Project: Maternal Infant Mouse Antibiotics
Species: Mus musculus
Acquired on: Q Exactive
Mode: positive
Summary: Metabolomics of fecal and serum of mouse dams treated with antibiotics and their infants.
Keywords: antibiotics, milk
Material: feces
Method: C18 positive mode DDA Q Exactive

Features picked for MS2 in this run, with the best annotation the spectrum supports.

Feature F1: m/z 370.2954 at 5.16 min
MAJOR, > 10 %: 62.061 [C2H8NO+] 67.055 [C5H7+] 69.070 [C5H9+] 81.070 [C6H9+] 93.070 [C7H9+] 107.086 [C8H11+] 109.101 [C8H13+] 121.101 133.101 [C10H13+] 151.112 [C10H15O+] 277.217 [C18H29O2+ (loss of C3H11NO2)] 320.259 [C20H34NO2+ (loss of CH6O2)] 338.269 [C20H36NO3+ (loss of CH4O)] 339.272.
ID: Composition C21H40NO4+; not identified further.

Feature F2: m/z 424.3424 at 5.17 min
MAJOR, > 10 %: 60.081 [C3H10N+] 85.029 [C4H5O2+] 424.342 [C25H46NO4+ (precursor)]. MINOR, ≤ 10 %: 55.055 69.070 [C5H9+] 81.070 83.086 [C6H11+] 86.032 95.086 97.101 144.102.
ID: Composition C25H46NO4+; not identified further.

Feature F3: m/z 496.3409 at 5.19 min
MAJOR, > 10 %: 86.097 [C5H12N+] 104.107 [C5H14NO+] 184.073 [C5H15NO4P+] 299.258 [C18H35O3+ (loss of C6H16NO4P)]. MINOR, ≤ 10 %: 60.081 [C3H10N+] 95.086 105.110 125.000 [C2H6O4P+] 185.077 496.340 [C24H51NO7P+ (precursor)].
ID: lysophosphatidylcholine; LPC 16:0; C24H50NO7P; [M+H]+.

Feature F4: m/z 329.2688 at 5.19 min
MAJOR, > 10 %: 67.055 [C5H7+] 69.070 [C5H9+] 81.070 [C6H9+] 93.070 [C7H9+] 95.086 [C7H11+] 107.086 [C8H11+] 109.101 [C8H13+] 121.101 123.117 [C9H15+] 135.117 [C10H15+ (loss of C9H22O4)] 147.117 [C11H15+ (loss of C8H22O4)] 161.133 [C12H17+ (loss of C7H20O4)] 261.222 [C18H29O+ (loss of CH8O3)] 279.232 [C18H31O2+ (loss of CH6O2)].
ID: C19H37O4+; most likely C19H36O4 as [M+H]+. No structure assigned.

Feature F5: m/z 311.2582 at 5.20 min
MAJOR, > 10 %: 67.055 [C5H7+] 69.070 [C5H9+] 71.050 [C4H7O+] 81.070 [C6H9+] 83.086 [C6H11+] 93.070 [C7H9+] 95.086 [C7H11+] 109.101 [C8H13+] 121.101 123.117 [C9H15+ (loss of C10H20O3)] 135.117 [C10H15+ (loss of C9H20O3)] 147.117 [C11H15+ (loss of C8H20O3)] 161.133 [C12H17+ (loss of C7H18O3)] 279.232 [C18H31O2+ (loss of CH4O)].
ID: Composition C19H35O3+; not identified further.
